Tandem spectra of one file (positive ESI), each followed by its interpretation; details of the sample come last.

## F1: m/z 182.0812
**VS >70%** 136.0756 [C8H10NO+]
**S 30-70%** 123.0439 [C7H7O2+]
**M 10-30%** 91.0532 [C7H7+] 119.0491 [C8H7O+] 147.0443 [C9H7O2+]
**W <10%** 86.0963 95.0488 [C6H7O+] 120.0514 125.0011 137.0798 165.0543 [C9H9O3+]
Assignment: C9H11NO3, seen as [M+H]+. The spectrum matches Tyrosine, NC(Cc1ccc(O)cc1)C(=O)O (MSI level 2). Compound class: Carboxylic acids and derivatives. Retention time: 145 s.

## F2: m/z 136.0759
**VS >70%** 91.0540 [C7H7+]
**S 30-70%** 119.0492 [C8H7O+]
**M 10-30%** 92.0568 119.0352 136.0754 [precursor]
**W <10%** 94.0407 107.0486 [C7H7O+]
Assignment: The ion is C8H10NO+. Possibly formed in the source. Retention time: 146 s.

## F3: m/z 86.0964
**VS >70%** 57.0568 69.0698 [C5H9+] 86.0961 [precursor]
**M 10-30%** 56.0492 [C3H6N+] 58.0644 [C3H8N+]
**W <10%** 70.0727
Assignment: The ion is C5H12N+. Retention time: 146 s.

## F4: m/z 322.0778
**VS >70%** 212.0551 [C9H10NO5+]
**S 30-70%** 84.0439 [C4H6NO+] 130.0508 194.0446 [C9H8NO4+] 240.0502 [C10H10NO6+]
**M 10-30%** 85.0292 [C4H5O2+] 102.0546 [C4H8NO2+] 129.0172 [C5H5O4+] 156.0295 [C6H6NO4+] 166.0490 [C8H8NO3+] 174.0396 [C6H8NO5+] 222.0410
**W <10%** 56.0495 [C3H6N+] 148.0416 180.0276 195.0512 213.0556 258.0587
Assignment: Likely formula C11H15NO10 ([M+H]+, ion C11H16NO10+). Likely class: Carboxylic acids and derivatives. Retention time: 154 s.
Ranked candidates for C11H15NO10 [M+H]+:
- O=C(O)CCC(NC(=O)CC(O)(CC(=O)O)C(=O)O)C(=O)O: 30%
- O=C(O)CCC(NC(=O)C(O)(CC(=O)O)CC(=O)O)C(=O)O: 23%
- NC(CCC(=O)O)C(=O)OC(CC(=O)O)(CC(=O)O)C(=O)O: 5%
- other: 42%

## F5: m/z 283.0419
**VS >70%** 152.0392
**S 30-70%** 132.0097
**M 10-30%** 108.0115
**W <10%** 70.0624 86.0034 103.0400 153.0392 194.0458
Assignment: Unassigned. Retention time: 182 s.

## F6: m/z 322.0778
**VS >70%** 194.0435 [C9H8NO4+] 212.0548 [C9H10NO5+]
**S 30-70%** 84.0443 [C4H6NO+] 130.0498 [C5H8NO3+] 240.0487 [C10H10NO6+]
**M 10-30%** 56.0495 [C3H6N+] 85.0270 86.0968 [C5H12N+] 102.0535 156.0299 [C6H6NO4+] 166.0524 174.0414 176.0363 180.0323 222.0386 [C10H8NO5+] 258.0581
**W <10%** 213.0594 226.0332 [C9H8NO6+]
Assignment: Likely formula C11H15NO10 ([M+H]+, ion C11H16NO10+). Likely class: Carboxylic acids and derivatives. Retention time: 184 s.
Ranked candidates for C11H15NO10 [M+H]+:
- O=C(O)CCC(NC(=O)CC(O)(CC(=O)O)C(=O)O)C(=O)O: 30%
- O=C(O)CCC(NC(=O)C(O)(CC(=O)O)CC(=O)O)C(=O)O: 23%
- NC(CCC(=O)O)C(=O)OC(CC(=O)O)(CC(=O)O)C(=O)O: 5%
- other: 42%

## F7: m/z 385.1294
**VS >70%** 134.0273 [C4H8NO2S+] 136.0613 [C5H6N5+ protonated adenine]
**M 10-30%** 88.0208 [C3H6NS+] 137.0640
**W <10%** 97.0274 [C5H5O2+] 135.0287 136.0242 148.0422 [C5H10NO2S+]
Assignment: Neutral formula C14H20N6O5S ([M+H]+); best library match S-adenosylhomocysteine, SMILES Nc1ncnc2c1ncn2C1OC(CSCCC(N)C(=O)O)C(O)C1O. Retention time: 188 s.

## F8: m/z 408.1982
**VS >70%** 126.0554 [C6H8NO2+]
**S 30-70%** 204.0887 [C11H12N2O2+•]
**M 10-30%** 60.0444 [C2H6NO+] 84.0443 [C4H6NO+] 138.0537 [C7H8NO2+] 144.0630 152.0372 168.0656 [C8H10NO3+] 186.0756 [C8H12NO4+] 187.0766 205.1190 [C8H17N2O4+]
**W <10%** 118.0845 132.0048 136.0638 159.1164 [C12H15+] 160.1199 187.1098 206.1210
Assignment: Likely formula C16H29N3O9 ([M+H]+, ion C16H30N3O9+). Likely class: Organooxygen compounds. Retention time: 201 s.
Ranked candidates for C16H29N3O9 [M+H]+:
- CC(=O)NC1C(OCC(N)C(=O)NC(C(=O)O)C(C)C)OC(CO)C(O)C1O (in silico): 20%
- other: 80%

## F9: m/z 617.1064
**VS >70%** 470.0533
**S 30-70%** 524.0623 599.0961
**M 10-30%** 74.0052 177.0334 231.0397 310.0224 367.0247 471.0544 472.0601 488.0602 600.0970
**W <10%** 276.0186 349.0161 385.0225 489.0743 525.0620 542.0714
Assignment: Not annotated. Retention time: 202 s.

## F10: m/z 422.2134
**VS >70%** 126.0546 [C6H8NO2+] 219.1335 [C9H19N2O4+]
**S 30-70%** 138.0535 144.0643 186.0768 [C8H12NO4+] 204.0870 [C8H14NO5+]
**M 10-30%** 60.0433 [C2H6NO+] 74.0607 [C3H8NO+] 84.0431 97.0272 [C3H3N3O+•] 118.0831 122.0720 127.0543 [C10H7+] 136.0633 [C7H8N2O+•] 145.0685 168.0654 [C8H10NO3+] 205.0915 259.0298
Assignment: Likely formula C17H31N3O9 ([M+H]+, ion C17H32N3O9+). Likely class: Organooxygen compounds. Retention time: 221 s.
Ranked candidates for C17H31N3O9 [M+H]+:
- CC(=O)NC1C(OC(C)C(N)C(=O)NC(C(=O)O)C(C)C)OC(CO)C(O)C1O (in silico): 17%
- other: 83%

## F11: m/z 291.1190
**VS >70%** 84.0444 [C4H6NO+] 116.0706 [C5H10NO2+] 130.0499 [C5H8NO3+] 162.0756 [C6H12NO4+]
**M 10-30%** 84.0801 [C5H10N+] 132.1022 [C6H14NO2+] 145.0490 [C6H9O4+] 160.0584 168.0634 228.0836 230.1391 258.1307 276.1430
**W <10%** 85.0502 87.0282 143.0604 [C9H7N2+] 209.0906 248.0061
Assignment: Likely formula C11H18N2O7 ([M+H]+, ion C11H19N2O7+). Retention time: 226 s.
Ranked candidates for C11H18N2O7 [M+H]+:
- COC(=O)CCC(NC(=O)CCC(N)C(=O)O)C(=O)O (in silico): 22%
- other: 78%

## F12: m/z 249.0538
**VS >70%** 203.0483 [C7H11N2O3S+]
**S 30-70%** 100.0207 [C4H6NS+] 116.0166 [C4H6NOS+] 146.0272 [C5H8NO2S+]
**M 10-30%** 58.9941 [C2H3S+] 88.0392 [C3H6NO2+] 89.0423 [C4H9S+] 136.0610 [C4H10NO4+] 157.0387 162.0235 204.0515
**W <10%** 58.0657 [C3H8N+] 146.0444 [C5H8NO4+] 158.0246 164.0151 185.0334 202.9085 205.0395
Assignment: Likely formula C8H12N2O5S ([M+H]+, ion C8H13N2O5S+). Retention time: 227 s.
Ranked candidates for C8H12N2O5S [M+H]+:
- CC1(C(=O)O)NC(C(=O)NCC(=O)O)CS1 (in silico): 17%
- O=C(O)CNC(=O)C1CSCC(C(=O)O)N1 (in silico): 3%
- other: 80%

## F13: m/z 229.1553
**VS >70%** 229.1547 [precursor]
**S 30-70%** 70.0650 [C4H8N+]
**M 10-30%** 58.0657 [C3H8N+] 60.0805 [C3H10N+] 142.0844
**W <10%** 59.0720 86.0090 97.0274 [C5H5O2+] 98.0601 [C5H8NO+] 114.0556 [C5H8NO2+] 124.0766 126.0906 [C7H12NO+] 126.9663
Assignment: The ion is C11H21N2O3+. Likely class: Carboxylic acids and derivatives. Retention time: 243 s.
Ranked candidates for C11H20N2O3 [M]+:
- Tmap, CC(C(=O)N1CCCC1C(=O)[O-])[N+](C)(C)C: 30%
- other: 70%

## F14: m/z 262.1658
**VS >70%** 85.0279 [C4H5O2+]
**M 10-30%** 60.0799 [C3H10N+] 145.0480 262.1646 [precursor]
**W <10%** 59.0510 86.0321 144.1020 [C7H14NO2+]
Assignment: [M+H]+ of CAR 5:0;O, C12H23NO5 (rule-based lipid annotation). Retention time: 279 s.

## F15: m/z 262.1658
**VS >70%** 85.0283 [C4H5O2+]
**M 10-30%** 60.0805 [C3H10N+] 101.0594 [C5H9O2+] 103.0384 [C4H7O3+] 203.0896 262.1646 [precursor]
**W <10%** 57.0322 83.0478 84.0420 86.0338 144.1022 [C7H14NO2+] 159.0661
Assignment: [M+H]+ of CAR 5:0;O, C12H23NO5 (rule-based lipid annotation). Retention time: 309 s.

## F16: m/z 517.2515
**VS >70%** 314.1709 [C14H24N3O5+]
**S 30-70%** 217.1199 [C12H15N3O+•]
**M 10-30%** 126.0536 [C4H6N4O+•] 315.1738 517.2512 [precursor]
**W <10%** 60.0450 [C2H6NO+] 70.0652 [C4H8N+] 120.0633 168.0666 186.0739 199.1077 [C9H15N2O3+] 204.0852 213.1279 [C15H17O+]
Assignment: Likely formula C22H36N4O10 ([M+H]+, ion C22H37N4O10+). Likely class: Polypeptides. Retention time: 312 s.
Ranked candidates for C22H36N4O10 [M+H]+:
- CC(=O)NC1C(OC(C)C(NC(=O)C2CCCN2C(=O)C2CCCN2)C(=O)O)OC(CO)C(O)C1O (in silico): 22%
- other: 78%

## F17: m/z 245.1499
**VS >70%** 86.0963 [C5H12N+] 102.0914 [C5H12NO+]
**S 30-70%** 73.0275 [C3H5O2+] 132.0651 [C5H10NO3+]
**M 10-30%** 62.0598 [C2H8NO+] 123.1188 129.0901 [C7H13O2+]
**W <10%** 60.0798 [C3H10N+] 70.0623 72.0812 [C4H10N+] 84.0453 84.0801 [C5H10N+] 85.0646 [C5H9O+] 86.0615 87.0996 103.0724 133.0687
Assignment: Likely formula C11H20N2O4 ([M+H]+, ion C11H21N2O4+). Retention time: 327 s.
Ranked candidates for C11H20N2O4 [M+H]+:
- CC(C)CC(N)C(=O)N1CC(O)CC1C(=O)O: 21%
- isoleucyl-hydroxyproline, CCC(C)C(N)C(=O)N1CC(O)CC1C(=O)O: 15%
- other: 64%

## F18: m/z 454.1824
**VS >70%** 156.0812 [C11H10N+] 316.1276 [C16H18N3O4+]
**S 30-70%** 130.0637 144.0809 [C10H10N+] 183.0901 275.1018 [C14H15N2O4+] 276.1225 [C15H18NO4+] 317.1309
**M 10-30%** 159.0880 168.0766 [C7H10N3O2+] 210.0914 [C14H12NO+] 212.0712 [C13H10NO2+] 258.1118 [C15H16NO3+] 277.1285 [C12H21O7+] 294.1333 [C15H20NO5+] 341.1341 [C15H21N2O7+] 358.1400 [C18H20N3O5+] 419.1522
Assignment: Likely formula C20H27N3O9 ([M+H]+, ion C20H28N3O9+). Retention time: 331 s.

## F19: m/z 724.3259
**VS >70%** 116.0703 [C5H10NO2+] 318.1668
**S 30-70%** 203.1019 [C9H16FN2S+] 204.0881
**M 10-30%** 126.0527 144.0655 [C6H10NO3+] 186.0756 300.1553 319.1713
**W <10%** 117.0733 137.0432 [C5H10FOS+] 138.0559 [C4H9FNO3+] 168.0663 187.0796 521.2480
Assignment: Ion C37H45F3N7O3S+; neutral C37H44F3N7O3S, RDBE 18; structure open. Retention time: 334 s.

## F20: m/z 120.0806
**VS >70%** 103.0537 [C8H7+] 120.0808 [precursor]
**M 10-30%** 93.0692 [C7H9+]
**W <10%** 58.9938 77.0383 [C6H5+] 80.0497 [C5H6N+] 91.0544 [C7H7+] 104.0581
Assignment: The ion is C8H10N+. Possibly formed in the source. Retention time: 335 s.

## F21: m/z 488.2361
**VS >70%** 129.1023 [C6H13N2O+]
**M 10-30%** 226.1190 [C10H16N3O3+] 244.1289 [C10H18N3O4+] 488.2332 [precursor]
**W <10%** 70.0646 [C4H8N+] 84.0806 [C5H10N+] 88.0380 116.0721 130.1078 136.0625 [C5H6N5+] 152.0520 227.1199 244.1673 288.0314 337.1483 355.1653
Assignment: Likely formula C20H33N5O9 ([M+H]+, ion C20H34N5O9+). Likely class: Polypeptides. Retention time: 365 s.
Ranked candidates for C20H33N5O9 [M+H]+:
- Ac-SDKP, CC(=O)NC(CO)C(=O)NC(CC(=O)O)C(=O)NC(CCCCN)C(=O)N1CCCC1C(=O)O: 50%
- NCCCCC(NC(=O)C(CC(=O)O)NC(=O)C(N)CCC(=O)O)C(=O)N1CCCC1C(=O)O (in silico): 6%
- other: 44%

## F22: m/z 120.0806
**VS >70%** 103.0534 [C8H7+] 120.0815 [precursor]
**M 10-30%** 77.0380 [C6H5+] 93.0693 [C7H9+] 104.0563
**W <10%** 51.0219 [C4H3+] 76.0223 80.0531 102.0464 106.0318
Assignment: The ion is C8H10N+. Possibly formed in the source. Retention time: 366 s.

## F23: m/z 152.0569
**VS >70%** 152.0560 [precursor]
**S 30-70%** 135.0296 [C5H3N4O+]
**M 10-30%** 110.0347 [C4H4N3O+]
**W <10%** 65.0108 80.0223 94.0375 113.9591 136.0161 136.0356
Assignment: The ion is C5H6N5O+. Retention time: 376 s.

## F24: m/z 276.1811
**VS >70%** 85.0281 [C4H5O2+]
**S 30-70%** 115.0748 [C6H11O2+] 276.1812 [precursor]
**M 10-30%** 60.0797 [C3H10N+] 69.0679 97.0647 [C6H9O+] 120.0804 [C8H10N+] 199.0963 [C10H15O4+]
**W <10%** 70.0629 86.0302 116.0778 216.0940
Assignment: CAR 6:0;O, C13H25NO5, [M+H]+; acylcarnitine by its class-specific fragments. Retention time: 384 s.

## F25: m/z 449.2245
**VS >70%** 126.0546 [C6H8NO2+]
**S 30-70%** 212.0899 [C8H12N4O3+•]
**M 10-30%** 84.0435 [C4H6NO+] 87.0551 [C3H7N2O+] 97.0270 [C3H3N3O+•] 127.0562 166.0858 [C9H12NO2+] 187.1078 [C8H15N2O3+] 204.0829 229.1197 [C13H15N3O+•] 246.1448 [C10H20N3O4+]
**W <10%** 70.0631 129.1009 132.1031 170.0915 [C7H12N3O2+] 186.0768 230.1178 [C14H16NO2+] 247.1419
Assignment: Likely formula C18H32N4O9 ([M+H]+, ion C18H33N4O9+). Retention time: 384 s.
Ranked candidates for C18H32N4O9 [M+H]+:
- CC(=O)NC1C(NC(=O)CC(N)C(=O)NC(CC(C)C)C(=O)O)OC(CO)C(O)C1O (in silico): 10%
- CCC(C)C(NC(=O)C(N)CC(=O)NC1OC(CO)C(O)C(O)C1NC(C)=O)C(=O)O (in silico): 3%
- other: 87%

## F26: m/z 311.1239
**VS >70%** 165.0549 [C9H9O3+]
**S 30-70%** 84.0443 [C4H6NO+] 136.0756 [C8H10NO+] 182.0810 [C9H12NO3+]
**M 10-30%** 70.0649 123.0445 [C7H7O2+] 130.0505 [C5H8NO3+] 137.0793 147.0438 [C9H7O2+] 202.0845 248.0927 294.0933
**W <10%** 72.0795 102.0545 [C4H8NO2+] 140.0793 166.0594 183.0851 249.0964
Assignment: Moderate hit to Glutamyltyrosine, NC(CCC(=O)NC(Cc1ccc(O)cc1)C(=O)O)C(=O)O; C14H18N2O6 as [M+H]+. The formula is firmer than the structure. Belongs to Organic acids and derivatives > Carboxylic acids and derivatives. Retention time: 386 s.

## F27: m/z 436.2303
**VS >70%** 126.0556 [C6H8NO2+]
**S 30-70%** 138.0549 [C7H8NO2+] 144.0652 [C6H10NO3+] 186.0769 233.1494 [C10H21N2O4+]
**M 10-30%** 60.0438 [C2H6NO+] 74.0600 [C3H8NO+] 84.0442 [C4H6NO+] 187.1433 [C9H19N2O2+] 204.0865 [C8H14NO5+]
**W <10%** 70.0625 96.0435 [C5H6NO+] 130.0489 [C5H8NO3+] 132.1030 168.0658 [C8H10NO3+] 205.0894 215.1429 [C15H19O+] 234.1491 [C14H20NO2+]
Assignment: Likely formula C18H33N3O9 ([M+H]+, ion C18H34N3O9+). Likely class: Organooxygen compounds. Retention time: 398 s.
Ranked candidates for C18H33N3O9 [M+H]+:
- CC(=O)NC1C(OC(C)C(N)C(=O)NC(CC(C)C)C(=O)O)OC(CO)C(O)C1O (in silico): 10%
- CCC(C)C(NC(=O)C(N)C(C)OC1OC(CO)C(O)C(O)C1NC(C)=O)C(=O)O (in silico): 6%
- other: 84%

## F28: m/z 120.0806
**VS >70%** 103.0539 [C8H7+] 120.0803 [precursor]
**M 10-30%** 91.0545 [C7H7+] 93.0694 [C7H9+]
**W <10%** 77.0367 78.0357 96.0434 97.0611
Assignment: The ion is C8H10N+. Retention time: 398 s.

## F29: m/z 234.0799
**VS >70%** 130.0867 [C6H12NO2+] 188.0742 [C8H14NO2S+]
**S 30-70%** 84.0798 [C5H10N+] 88.0380 142.0680 [C7H12NS+]
**M 10-30%** 74.0565 86.9903 [C3H3OS+] 99.0262 [C5H7S+] 100.0178 104.9983 131.0882 170.0646 175.0819 189.0793 190.0645 234.0802 [precursor]
**W <10%** 70.0270 86.0064 [C3H4NS+]
Assignment: Likely formula C9H15NO4S ([M+H]+, ion C9H16NO4S+). Likely class: Carboxylic acids and derivatives. Retention time: 404 s.
Ranked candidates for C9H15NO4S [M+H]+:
- CC(C)CC1(C(=O)O)NC(C(=O)O)CS1 (in silico): 16%
- other: 84%

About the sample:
Organism or sample type: Homo sapiens
Instrument: 6545 Q-TOF LC/MS
Preparation in this study: 5 million A549 cells extracted with cold methanol/water, lyophilized, redissolved in acetonitrile/water; Agilent 1290 UHPLC with Poroshell 120 SB-C18 column, Agilent 6545 Q-TOF.
Strain: A549
Material: lung cancer cell lysate
Project: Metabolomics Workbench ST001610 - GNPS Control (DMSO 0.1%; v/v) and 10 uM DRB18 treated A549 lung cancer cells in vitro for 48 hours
